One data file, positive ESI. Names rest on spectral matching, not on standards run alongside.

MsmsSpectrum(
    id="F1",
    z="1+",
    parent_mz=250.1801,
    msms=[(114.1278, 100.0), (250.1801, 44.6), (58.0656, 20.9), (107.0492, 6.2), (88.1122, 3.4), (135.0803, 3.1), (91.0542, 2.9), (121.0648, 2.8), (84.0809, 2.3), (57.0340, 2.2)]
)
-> Ion C15H24NO2+, likely [M+H]+ of C15H23NO2; structure open. (p = 0.93). Elutes at 216 s.
Assigned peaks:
- 58.0656 = C3H8N+ (C12H16O2 lost)
- 107.0492 = C7H7O+ (C8H17NO lost)
- 114.1278 = C7H16N+ (C8H8O2 lost)
- 250.1801 = precursor

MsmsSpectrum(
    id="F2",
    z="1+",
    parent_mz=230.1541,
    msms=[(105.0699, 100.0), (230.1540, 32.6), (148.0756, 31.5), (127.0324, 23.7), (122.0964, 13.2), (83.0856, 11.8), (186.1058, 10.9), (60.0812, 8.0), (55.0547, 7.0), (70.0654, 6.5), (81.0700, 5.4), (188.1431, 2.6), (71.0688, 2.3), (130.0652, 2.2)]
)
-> Composition C15H20NO+; not identified further. (p = 0.99). Elutes at 225 s.
Possible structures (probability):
- O=C(CC1(O)CCCC1)NCCc1ccccc1 as [M+H-H2O]+ (in silico) 0.17
- 2-cyclopent-2-en-1-yl-N-(2-phenylethyl)acetamide, O=C(CC1C=CCC1)NCCc1ccccc1 as [M+H]+ 0.05
- none of these 0.78
Assigned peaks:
- 55.0547 = C4H7+ (C11H13NO lost)
- 60.0812 = C3H10N+ (C12H10O lost)
- 70.0654 = C4H8N+ (C11H12O lost)
- 81.0700 = C6H9+ (C9H11NO lost)
- 83.0856 = C6H11+ (C9H9NO lost)
- 105.0699 = C8H9+ (C7H11NO lost)
- 122.0964 = C8H12N+ (C7H8O lost)
- 148.0756 = C9H10NO+ (C6H10 lost)
- 230.1540 = precursor

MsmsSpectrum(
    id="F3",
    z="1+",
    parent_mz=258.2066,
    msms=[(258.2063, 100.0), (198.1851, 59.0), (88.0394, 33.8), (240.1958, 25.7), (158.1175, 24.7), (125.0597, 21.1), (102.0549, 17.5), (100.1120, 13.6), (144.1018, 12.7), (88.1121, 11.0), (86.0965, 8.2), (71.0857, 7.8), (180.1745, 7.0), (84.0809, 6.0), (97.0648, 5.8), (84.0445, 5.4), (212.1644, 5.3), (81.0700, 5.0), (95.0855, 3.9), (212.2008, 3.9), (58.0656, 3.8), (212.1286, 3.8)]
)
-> Composition C14H28NO3+; not identified further. (p = 0.94). Elutes at 218 s.
Assigned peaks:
- 58.0656 = C3H8N+
- 71.0857 = C5H11+ (C9H17NO3 lost)
- 81.0700 = C6H9+ (C8H19NO3 lost)
- 84.0445 = C4H6NO+ (C10H22O2 lost)
- 84.0809 = C5H10N+ (C9H18O3 lost)
- 86.0965 = C5H12N+ (C9H16O3 lost)
- 88.0394 = C3H6NO2+ (C11H22O lost)
- 88.1121 = C5H14N+ (C9H14O3 lost)
- 95.0855 = C7H11+ (C7H17NO3 lost)
- 97.0648 = C6H9O+ (C8H19NO2 lost)
- 100.1120 = C6H14N+ (C8H14O3 lost)
- 102.0549 = C4H8NO2+ (C10H20O lost)
- 125.0597 = C7H9O2+ (C7H19NO lost)
- 144.1018 = C7H14NO2+ (C7H14O lost)
- 158.1175 = C8H16NO2+ (C6H12O lost)
- 180.1745 = C12H22N+ (C2H6O3 lost)
- 198.1851 = C12H24NO+ (C2H4O2 lost)
- 212.1644 = C12H22NO2+ (C2H6O lost)
- 212.2008 = C13H26NO+ (CH2O2 lost)
- 240.1958 = C14H26NO2+ (H2O lost)
- 258.2063 = precursor

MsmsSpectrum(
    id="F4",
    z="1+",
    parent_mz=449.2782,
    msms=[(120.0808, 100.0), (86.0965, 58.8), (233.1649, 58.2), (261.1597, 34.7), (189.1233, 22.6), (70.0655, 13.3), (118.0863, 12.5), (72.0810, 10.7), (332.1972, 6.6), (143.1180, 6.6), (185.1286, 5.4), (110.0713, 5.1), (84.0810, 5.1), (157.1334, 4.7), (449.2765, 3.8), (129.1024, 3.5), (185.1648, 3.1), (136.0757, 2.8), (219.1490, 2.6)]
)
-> Ion C23H37N4O5+, likely [M+H]+ of C23H36N4O5; structure open. Likely class: Polypeptides. (p = 0.95). Elutes at 201 s.
Assigned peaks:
- 70.0655 = C4H8N+
- 72.0810 = C4H10N+
- 84.0810 = C5H10N+
- 86.0965 = C5H12N+
- 110.0713 = C5H8N3+
- 118.0863 = C5H12NO2+
- 120.0808 = C8H10N+
- 143.1180 = C7H15N2O+
- 157.1334 = C8H17N2O+
- 185.1286 = C9H17N2O2+
- 189.1233 = C8H17N2O3+
- 233.1649 = C14H21N2O+
- 261.1597 = C15H21N2O2+ (C8H16N2O3 lost)
- 332.1972 = C18H26N3O3+ (C5H11NO2 lost)
- 449.2765 = precursor

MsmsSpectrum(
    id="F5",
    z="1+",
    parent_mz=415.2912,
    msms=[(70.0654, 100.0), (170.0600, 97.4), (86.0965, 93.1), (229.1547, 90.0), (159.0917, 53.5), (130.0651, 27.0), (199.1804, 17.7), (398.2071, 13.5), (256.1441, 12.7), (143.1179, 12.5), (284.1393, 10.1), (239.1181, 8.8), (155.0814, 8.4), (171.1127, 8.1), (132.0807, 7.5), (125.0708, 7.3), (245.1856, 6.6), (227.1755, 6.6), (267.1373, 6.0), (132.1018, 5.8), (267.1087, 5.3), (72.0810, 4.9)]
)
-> Ion C20H39N4O5+, likely [M+H]+ of C20H38N4O5; structure open. (p = 0.94). Elutes at 221 s.
Assigned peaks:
- 70.0654 = C4H8N+
- 72.0810 = C4H10N+
- 86.0965 = C5H12N+
- 125.0708 = C6H9N2O+
- 130.0651 = C9H8N+
- 132.0807 = C9H10N+
- 132.1018 = C6H14NO2+
- 143.1179 = C7H15N2O+
- 155.0814 = C7H11N2O2+
- 159.0917 = C10H11N2+
- 170.0600 = C11H8NO+
- 171.1127 = C8H15N2O2+
- 199.1804 = C11H23N2O+
- 227.1755 = C12H23N2O2+ (C8H16N2O3 lost)
- 229.1547 = C11H21N2O3+ (C9H18N2O2 lost)
- 245.1856 = C12H25N2O3+ (C8H14N2O2 lost)

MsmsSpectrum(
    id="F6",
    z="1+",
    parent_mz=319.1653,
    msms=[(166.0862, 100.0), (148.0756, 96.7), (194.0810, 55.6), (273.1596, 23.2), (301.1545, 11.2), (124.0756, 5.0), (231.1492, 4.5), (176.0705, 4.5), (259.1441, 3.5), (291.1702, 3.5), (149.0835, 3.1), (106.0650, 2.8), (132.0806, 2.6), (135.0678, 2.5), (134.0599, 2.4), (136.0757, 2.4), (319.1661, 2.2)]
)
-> Ion C17H23N2O4+, likely [M+H]+ of C17H22N2O4; structure open. (p = 0.86). Elutes at 211 s.
Assigned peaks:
- 124.0756 = C7H10NO+ (C10H13NO3 lost)
- 148.0756 = C9H10NO+ (C8H13NO3 lost)
- 166.0862 = C9H12NO2+ (C8H11NO2 lost)
- 176.0705 = C10H10NO2+ (C7H13NO2 lost)
- 194.0810 = C10H12NO3+ (C7H11NO lost)
- 231.1492 = C14H19N2O+ (C3H4O3 lost)
- 273.1596 = C16H21N2O2+ (CH2O2 lost)
- 301.1545 = C17H21N2O3+ (H2O lost)
- 319.1661 = precursor

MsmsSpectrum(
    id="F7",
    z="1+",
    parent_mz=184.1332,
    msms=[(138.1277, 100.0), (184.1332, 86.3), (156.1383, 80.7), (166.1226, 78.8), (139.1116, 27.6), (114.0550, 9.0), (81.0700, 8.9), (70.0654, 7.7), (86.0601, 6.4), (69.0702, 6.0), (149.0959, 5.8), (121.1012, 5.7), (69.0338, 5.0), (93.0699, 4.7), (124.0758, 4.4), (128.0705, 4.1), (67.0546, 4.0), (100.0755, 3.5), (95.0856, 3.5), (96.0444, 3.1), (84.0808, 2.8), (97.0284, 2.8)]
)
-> Ion C10H18NO2+, likely [M+H]+ of C10H17NO2; structure open. (p = 0.71). Elutes at 203 s.
Assigned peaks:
- 69.0338 = C4H5O+ (C6H13NO lost)
- 69.0702 = C5H9+ (C5H9NO2 lost)
- 70.0654 = C4H8N+ (C6H10O2 lost)
- 81.0700 = C6H9+ (C4H9NO2 lost)
- 86.0601 = C4H8NO+ (C6H10O lost)
- 93.0699 = C7H9+ (C3H9NO2 lost)
- 114.0550 = C5H8NO2+ (C5H10 lost)
- 121.1012 = C9H13+ (CH5NO2 lost)
- 124.0758 = C7H10NO+ (C3H8O lost)
- 128.0705 = C6H10NO2+ (C4H8 lost)
- 138.1277 = C9H16N+ (CH2O2 lost)
- 139.1116 = C9H15O+ (CH3NO lost)
- 149.0959 = C10H13O+ (H2O + NH3 lost)
- 156.1383 = C9H18NO+ (CO lost)
- 166.1226 = C10H16NO+ (H2O lost)
- 184.1332 = precursor

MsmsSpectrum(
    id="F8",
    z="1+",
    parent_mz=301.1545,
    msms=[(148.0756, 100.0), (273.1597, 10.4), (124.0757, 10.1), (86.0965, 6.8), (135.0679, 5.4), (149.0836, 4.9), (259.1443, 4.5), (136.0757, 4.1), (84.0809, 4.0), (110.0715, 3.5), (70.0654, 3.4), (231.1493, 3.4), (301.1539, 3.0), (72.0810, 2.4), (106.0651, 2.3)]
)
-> Composition C17H21N2O3+; not identified further. (p = 1.00). Elutes at 212 s.
Assigned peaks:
- 86.0965 = C5H12N+
- 124.0757 = C7H10NO+ (C10H11NO2 lost)
- 136.0757 = C8H10NO+ (C9H11NO2 lost)
- 148.0756 = C9H10NO+ (C8H11NO2 lost)
- 259.1443 = C15H19N2O2+ (C2H2O lost)
- 273.1597 = C16H21N2O2+ (CO lost)
- 301.1539 = precursor

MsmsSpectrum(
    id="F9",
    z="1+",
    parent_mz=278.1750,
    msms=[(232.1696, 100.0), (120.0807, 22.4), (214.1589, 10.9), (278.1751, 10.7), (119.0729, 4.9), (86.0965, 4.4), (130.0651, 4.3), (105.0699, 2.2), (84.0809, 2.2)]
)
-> Ion C16H24NO3+, likely [M+H]+ of C16H23NO3; structure open. Likely class: Carboxylic acids and derivatives. (p = 0.99). Elutes at 215 s.
Possible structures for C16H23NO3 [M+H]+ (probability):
- CCCCCC(=O)CNC(Cc1ccccc1)C(=O)O (in silico) 0.18
- none of these 0.82
Assigned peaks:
- 86.0965 = C5H12N+ (C11H12O3 lost)
- 120.0807 = C8H10N+ (C8H14O3 lost)
- 130.0651 = C9H8N+ (C7H16O3 lost)
- 214.1589 = C15H20N+ (CH2O2 + H2O lost)
- 232.1696 = C15H22NO+ (CH2O2 lost)
- 278.1751 = precursor

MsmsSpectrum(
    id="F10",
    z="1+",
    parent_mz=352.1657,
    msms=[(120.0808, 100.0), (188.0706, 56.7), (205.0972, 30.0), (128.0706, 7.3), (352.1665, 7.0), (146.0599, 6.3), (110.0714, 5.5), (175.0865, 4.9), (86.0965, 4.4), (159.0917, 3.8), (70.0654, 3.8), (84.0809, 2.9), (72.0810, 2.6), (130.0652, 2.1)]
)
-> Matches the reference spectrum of H-phe-trp-oh. Formula C20H21N3O3, ion [M+H]+, structure NC(Cc1ccccc1)C(=O)NC(Cc1c[nH]c2ccccc12)C(=O)O. Belongs to Organic acids and derivatives > Carboxylic acids and derivatives. Elutes at 203 s.
Assigned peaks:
- 120.0808 = C8H10N+ phenylalanine immonium
- 130.0652 = C9H8N+ indolylmethyl (quinolinium)
- 146.0599 = C9H8NO+
- 159.0917 = C10H11N2+ tryptophan immonium
- 175.0865 = C10H11N2O+ (C10H11NO2 lost)
- 188.0706 = C11H10NO2+ from *C(Cc1c[nH]c2ccccc12)C(=O)O
- 205.0972 = C11H13N2O2+ from *NC(Cc1c[nH]c2ccccc12)C(=O)O
- 352.1665 = precursor

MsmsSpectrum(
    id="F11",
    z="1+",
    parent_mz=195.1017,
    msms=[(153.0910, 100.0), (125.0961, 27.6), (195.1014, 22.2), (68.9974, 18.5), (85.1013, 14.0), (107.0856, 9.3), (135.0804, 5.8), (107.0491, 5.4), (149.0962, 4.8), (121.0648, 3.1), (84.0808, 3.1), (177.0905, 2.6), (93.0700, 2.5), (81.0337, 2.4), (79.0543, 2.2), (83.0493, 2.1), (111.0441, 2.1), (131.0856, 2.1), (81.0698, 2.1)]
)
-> Composition C11H15O3+; not identified further. (p = 1.00). Elutes at 202 s.
Assigned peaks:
- 68.9974 = C3HO2+ (C8H14O lost)
- 107.0491 = C7H7O+ (C4H8O2 lost)
- 107.0856 = C8H11+ (C3H4O3 lost)
- 125.0961 = C8H13O+ (C3H2O2 lost)
- 135.0804 = C9H11O+ (C2H4O2 lost)
- 149.0962 = C10H13O+ (CH2O2 lost)
- 153.0910 = C9H13O2+ (C2H2O lost)
- 195.1014 = precursor

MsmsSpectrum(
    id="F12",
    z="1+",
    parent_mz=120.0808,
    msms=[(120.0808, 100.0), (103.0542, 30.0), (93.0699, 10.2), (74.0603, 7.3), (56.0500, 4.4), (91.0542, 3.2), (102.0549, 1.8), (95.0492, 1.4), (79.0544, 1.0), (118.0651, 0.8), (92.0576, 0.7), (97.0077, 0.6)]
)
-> Composition C8H10N+; not identified further. May be an in-source fragment. (p = 1.00) May be an in-source fragment of F10. Elutes at 200 s.
Assigned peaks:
- 56.0500 = C3H6N+ (C5H4 lost)
- 91.0542 = C7H7+ (CH3N lost)
- 93.0699 = C7H9+ (HCN lost)
- 103.0542 = C8H7+ (NH3 lost)
- 120.0808 = precursor

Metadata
Source given for the study: environmental samples
Instrument: Q Exactive
Study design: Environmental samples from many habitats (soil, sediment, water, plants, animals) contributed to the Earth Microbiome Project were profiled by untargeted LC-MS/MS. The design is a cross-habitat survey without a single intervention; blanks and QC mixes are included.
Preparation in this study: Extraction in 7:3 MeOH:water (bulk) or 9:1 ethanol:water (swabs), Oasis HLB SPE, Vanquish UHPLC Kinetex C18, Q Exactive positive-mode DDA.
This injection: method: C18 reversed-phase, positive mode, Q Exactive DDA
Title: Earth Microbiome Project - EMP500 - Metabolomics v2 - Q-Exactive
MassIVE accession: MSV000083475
